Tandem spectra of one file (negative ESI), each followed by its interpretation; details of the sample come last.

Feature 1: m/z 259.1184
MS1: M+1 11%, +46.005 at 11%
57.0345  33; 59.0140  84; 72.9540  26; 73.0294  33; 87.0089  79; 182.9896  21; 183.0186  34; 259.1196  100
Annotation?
Ion formula C12H19O6-; adduct and structure open. tR 28.5 min. Energy setting: 30.
Peak formulas, by exact mass: 259.1196 = C12H19O6- (precursor); 87.0089 = C3H3O3-; 73.0294 = C3H5O2-; 59.0140 = C2H3O2-; 57.0345 = C3H5O-

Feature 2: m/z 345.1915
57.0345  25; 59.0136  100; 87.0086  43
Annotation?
Ion formula C17H29O7-; adduct and structure open. tR 28.6 min. Energy setting: 30.
Peak formulas, by exact mass: 87.0086 = C3H3O3-; 59.0136 = C2H3O2-; 57.0345 = C3H5O-

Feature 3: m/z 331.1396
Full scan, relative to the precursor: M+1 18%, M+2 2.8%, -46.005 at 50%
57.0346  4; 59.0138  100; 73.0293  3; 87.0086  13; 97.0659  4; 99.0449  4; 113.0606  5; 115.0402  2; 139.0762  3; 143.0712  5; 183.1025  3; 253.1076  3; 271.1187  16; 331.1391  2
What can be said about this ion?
Ion formula C15H23O8-; adduct and structure open. tR 28.5 min. Energy setting: 30.
Peak formulas, by exact mass: 331.1391 = C15H23O8- (precursor); 271.1187 = C13H19O6-; 143.0712 = C7H11O3-; 113.0606 = C6H9O2-; 99.0449 = C5H7O2-; 87.0086 = C3H3O3-; 59.0138 = C2H3O2-

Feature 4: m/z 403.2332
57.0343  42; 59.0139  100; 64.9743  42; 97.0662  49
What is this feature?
Ion formula C20H35O8-; adduct and structure open. tR 28.5 min. Energy setting: 30.
Peak formulas, by exact mass: 97.0662 = C6H9O-; 59.0139 = C2H3O2-; 57.0343 = C3H5O-

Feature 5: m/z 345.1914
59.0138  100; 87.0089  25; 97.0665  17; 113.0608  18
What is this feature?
Ion formula C17H29O7-; adduct and structure open. tR 28.4 min. Energy setting: 30.
Peak formulas, by exact mass: 113.0608 = C6H9O2-; 97.0665 = C6H9O-; 87.0089 = C3H3O3-; 59.0138 = C2H3O2-

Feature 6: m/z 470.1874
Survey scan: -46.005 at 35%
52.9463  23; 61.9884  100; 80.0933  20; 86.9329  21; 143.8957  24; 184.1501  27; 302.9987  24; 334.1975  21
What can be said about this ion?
Unassigned. tR 28.4 min. Energy setting: 30.

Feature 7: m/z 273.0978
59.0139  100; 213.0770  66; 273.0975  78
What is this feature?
Ion formula C12H17O7-; adduct and structure open. tR 28.5 min. Energy setting: 30.
Peak formulas, by exact mass: 273.0975 = C12H17O7- (precursor); 213.0770 = C10H13O5-; 59.0139 = C2H3O2-

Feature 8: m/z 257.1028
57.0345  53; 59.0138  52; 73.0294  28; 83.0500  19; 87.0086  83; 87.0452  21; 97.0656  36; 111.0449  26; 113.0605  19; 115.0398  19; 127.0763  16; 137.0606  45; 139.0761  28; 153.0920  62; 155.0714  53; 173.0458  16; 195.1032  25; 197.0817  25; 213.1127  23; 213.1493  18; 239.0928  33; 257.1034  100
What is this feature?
Ion formula C12H17O6-; adduct and structure open. tR 28.4 min. Energy setting: 30.
Peak formulas, by exact mass: 257.1034 = C12H17O6- (precursor); 239.0928 = C12H15O5-; 213.1127 = C11H17O4-; 197.0817 = C10H13O4-; 195.1032 = C11H15O3-; 173.0458 = C7H9O5-; 155.0714 = C8H11O3-; 153.0920 = C9H13O2-; 139.0761 = C8H11O2-; 137.0606 = C8H9O2-; 127.0763 = C7H11O2-; 115.0398 = C5H7O3-; 113.0605 = C6H9O2-; 111.0449 = C6H7O2-; 97.0656 = C6H9O-; 87.0452 = C4H7O2-; 87.0086 = C3H3O3-; 83.0500 = C5H7O-; 73.0294 = C3H5O2-; 59.0138 = C2H3O2-; 57.0345 = C3H5O-

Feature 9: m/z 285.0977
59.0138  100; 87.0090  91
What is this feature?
Ion formula C13H17O7-; adduct and structure open. tR 28.5 min. Energy setting: 30.
Peak formulas, by exact mass: 87.0090 = C3H3O3-; 59.0138 = C2H3O2-

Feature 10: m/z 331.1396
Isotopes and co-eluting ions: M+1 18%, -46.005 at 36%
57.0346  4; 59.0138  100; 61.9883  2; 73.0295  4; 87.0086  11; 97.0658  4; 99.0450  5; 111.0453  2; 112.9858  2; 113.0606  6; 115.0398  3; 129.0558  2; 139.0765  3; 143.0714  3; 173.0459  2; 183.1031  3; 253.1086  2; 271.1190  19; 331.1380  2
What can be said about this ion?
Ion formula C15H23O8-; adduct and structure open. tR 28.4 min. Energy setting: 30.
Peak formulas, by exact mass: 331.1380 = C15H23O8- (precursor); 271.1190 = C13H19O6-; 113.0606 = C6H9O2-; 99.0450 = C5H7O2-; 87.0086 = C3H3O3-; 59.0138 = C2H3O2-; 57.0346 = C3H5O-

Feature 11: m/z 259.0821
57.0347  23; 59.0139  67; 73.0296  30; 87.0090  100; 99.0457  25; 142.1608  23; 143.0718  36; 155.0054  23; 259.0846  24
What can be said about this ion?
Ion formula C11H15O7-; adduct and structure open. tR 28.4 min. Energy setting: 30.
Peak formulas, by exact mass: 259.0846 = C11H15O7- (precursor); 143.0718 = C7H11O3-; 99.0457 = C5H7O2-; 87.0090 = C3H3O3-; 73.0296 = C3H5O2-; 59.0139 = C2H3O2-; 57.0347 = C3H5O-

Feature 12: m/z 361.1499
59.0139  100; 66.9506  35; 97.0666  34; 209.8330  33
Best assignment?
Ion formula C16H25O9-; adduct and structure open. tR 28.5 min. Energy setting: 30.
Peak formulas, by exact mass: 97.0666 = C6H9O-; 59.0139 = C2H3O2-

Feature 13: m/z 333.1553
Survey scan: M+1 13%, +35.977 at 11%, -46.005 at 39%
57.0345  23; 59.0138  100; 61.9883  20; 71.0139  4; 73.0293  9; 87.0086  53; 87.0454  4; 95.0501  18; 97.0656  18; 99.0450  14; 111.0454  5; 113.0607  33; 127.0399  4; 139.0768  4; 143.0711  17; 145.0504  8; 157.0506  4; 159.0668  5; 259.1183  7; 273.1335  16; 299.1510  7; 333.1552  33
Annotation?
Ion formula C15H25O8-; adduct and structure open. tR 28.6 min. Energy setting: 30.
Peak formulas, by exact mass: 333.1552 = C15H25O8- (precursor); 273.1335 = C13H21O6-; 259.1183 = C12H19O6-; 159.0668 = C7H11O4-; 157.0506 = C7H9O4-; 145.0504 = C6H9O4-; 143.0711 = C7H11O3-; 139.0768 = C8H11O2-; 127.0399 = C6H7O3-; 113.0607 = C6H9O2-; 111.0454 = C6H7O2-; 99.0450 = C5H7O2-; 97.0656 = C6H9O-; 95.0501 = C6H7O-; 87.0454 = C4H7O2-; 87.0086 = C3H3O3-; 73.0293 = C3H5O2-; 59.0138 = C2H3O2-; 57.0345 = C3H5O-

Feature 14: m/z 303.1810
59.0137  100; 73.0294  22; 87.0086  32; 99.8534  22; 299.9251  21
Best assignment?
Ion formula C15H27O6-; adduct and structure open. tR 28.6 min. Energy setting: 30.
Peak formulas, by exact mass: 87.0086 = C3H3O3-; 73.0294 = C3H5O2-; 59.0137 = C2H3O2-

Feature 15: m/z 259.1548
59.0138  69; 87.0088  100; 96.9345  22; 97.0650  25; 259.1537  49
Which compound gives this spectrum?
Ion formula C13H23O5-; adduct and structure open. tR 28.5 min. Energy setting: 30.
Peak formulas, by exact mass: 259.1537 = C13H23O5- (precursor); 97.0650 = C6H9O-; 87.0088 = C3H3O3-; 59.0138 = C2H3O2-

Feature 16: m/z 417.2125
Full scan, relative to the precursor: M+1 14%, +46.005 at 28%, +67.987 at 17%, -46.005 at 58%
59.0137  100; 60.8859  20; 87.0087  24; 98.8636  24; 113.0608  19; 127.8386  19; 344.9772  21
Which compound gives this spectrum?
Ion formula C20H33O9-; adduct and structure open. tR 28.6 min. Energy setting: 30.
Peak formulas, by exact mass: 113.0608 = C6H9O2-; 87.0087 = C3H3O3-; 59.0137 = C2H3O2-

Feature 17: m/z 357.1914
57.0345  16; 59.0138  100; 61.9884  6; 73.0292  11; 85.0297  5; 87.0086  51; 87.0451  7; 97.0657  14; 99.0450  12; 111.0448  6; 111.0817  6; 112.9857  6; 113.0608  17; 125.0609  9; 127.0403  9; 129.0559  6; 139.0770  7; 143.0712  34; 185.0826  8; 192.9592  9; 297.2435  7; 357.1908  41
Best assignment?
Ion formula C18H29O7-; adduct and structure open. tR 28.5 min. Energy setting: 30.
Peak formulas, by exact mass: 357.1908 = C18H29O7- (precursor); 185.0826 = C9H13O4-; 143.0712 = C7H11O3-; 139.0770 = C8H11O2-; 129.0559 = C6H9O3-; 127.0403 = C6H7O3-; 125.0609 = C7H9O2-; 113.0608 = C6H9O2-; 111.0817 = C7H11O-; 111.0448 = C6H7O2-; 99.0450 = C5H7O2-; 97.0657 = C6H9O-; 87.0451 = C4H7O2-; 87.0086 = C3H3O3-; 85.0297 = C4H5O2-; 73.0292 = C3H5O2-; 59.0138 = C2H3O2-; 57.0345 = C3H5O-

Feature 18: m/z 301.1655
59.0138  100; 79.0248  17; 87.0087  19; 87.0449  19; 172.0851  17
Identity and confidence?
Ion formula C15H25O6-; adduct and structure open. tR 28.6 min. Energy setting: 30.
Peak formulas, by exact mass: 87.0449 = C4H7O2-; 87.0087 = C3H3O3-; 59.0138 = C2H3O2-

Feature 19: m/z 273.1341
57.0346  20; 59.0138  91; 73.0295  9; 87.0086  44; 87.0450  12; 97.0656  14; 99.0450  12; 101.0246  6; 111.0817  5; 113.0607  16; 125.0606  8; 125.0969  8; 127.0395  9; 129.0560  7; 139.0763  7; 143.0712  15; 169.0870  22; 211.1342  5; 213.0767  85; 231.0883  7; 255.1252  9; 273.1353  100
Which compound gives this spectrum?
Ion formula C13H21O6-; adduct and structure open. tR 28.5 min. Energy setting: 30.
Peak formulas, by exact mass: 273.1353 = C13H21O6- (precursor); 213.0767 = C10H13O5-; 211.1342 = C12H19O3-; 169.0870 = C9H13O3-; 143.0712 = C7H11O3-; 139.0763 = C8H11O2-; 129.0560 = C6H9O3-; 127.0395 = C6H7O3-; 125.0969 = C8H13O-; 125.0606 = C7H9O2-; 113.0607 = C6H9O2-; 111.0817 = C7H11O-; 101.0246 = C4H5O3-; 99.0450 = C5H7O2-; 97.0656 = C6H9O-; 87.0450 = C4H7O2-; 87.0086 = C3H3O3-; 73.0295 = C3H5O2-; 59.0138 = C2H3O2-; 57.0346 = C3H5O-

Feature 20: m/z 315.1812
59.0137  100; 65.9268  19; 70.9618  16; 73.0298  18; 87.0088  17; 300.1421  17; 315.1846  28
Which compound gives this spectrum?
Ion formula C16H27O6-; adduct and structure open. tR 28.5 min. Energy setting: 30.
Peak formulas, by exact mass: 315.1846 = C16H27O6- (precursor); 87.0088 = C3H3O3-; 73.0298 = C3H5O2-; 59.0137 = C2H3O2-

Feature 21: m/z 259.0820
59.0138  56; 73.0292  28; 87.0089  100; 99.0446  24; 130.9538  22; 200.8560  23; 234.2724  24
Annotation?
Ion formula C11H15O7-; adduct and structure open. tR 28.5 min. Energy setting: 30.
Peak formulas, by exact mass: 99.0446 = C5H7O2-; 87.0089 = C3H3O3-; 73.0292 = C3H5O2-; 59.0138 = C2H3O2-

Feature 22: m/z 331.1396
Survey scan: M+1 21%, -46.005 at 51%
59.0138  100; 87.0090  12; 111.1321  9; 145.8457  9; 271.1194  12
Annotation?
Ion formula C15H23O8-; adduct and structure open. tR 28.6 min. Energy setting: 30.
Peak formulas, by exact mass: 271.1194 = C13H19O6-; 87.0090 = C3H3O3-; 59.0138 = C2H3O2-

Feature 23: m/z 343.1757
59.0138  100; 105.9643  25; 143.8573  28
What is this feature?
Ion formula C17H27O7-; adduct and structure open. tR 28.4 min. Energy setting: 30.
Peak formulas, by exact mass: 59.0138 = C2H3O2-

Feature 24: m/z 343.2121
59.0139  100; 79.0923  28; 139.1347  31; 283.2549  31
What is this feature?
Ion formula C18H31O6-; adduct and structure open. tR 28.5 min. Energy setting: 30.
Peak formulas, by exact mass: 59.0139 = C2H3O2-

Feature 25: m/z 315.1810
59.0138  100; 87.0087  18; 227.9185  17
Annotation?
Ion formula C16H27O6-; adduct and structure open. tR 28.4 min. Energy setting: 30.
Peak formulas, by exact mass: 87.0087 = C3H3O3-; 59.0138 = C2H3O2-

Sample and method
Source: Caenorhabditis elegans
MS platform: Thermo Orbitrap ID-X Tribrid
Preparation in this study: ~5,000 day 1 adult worms, Folch extraction with LipidSplash standards; reversed phase C18 UHPLC (Accucore), Orbitrap ID-X, positive and negative ESI, data-dependent MS2.
Sample metadata: method: negative mode lipidomics, C18; genotype: osm-8(dr170) ptr-23(dr180) double mutant; material: whole worms (day 1 adults); medium: NGM plates with OP50, 51 mM NaCl; time: day 1 adult
Title: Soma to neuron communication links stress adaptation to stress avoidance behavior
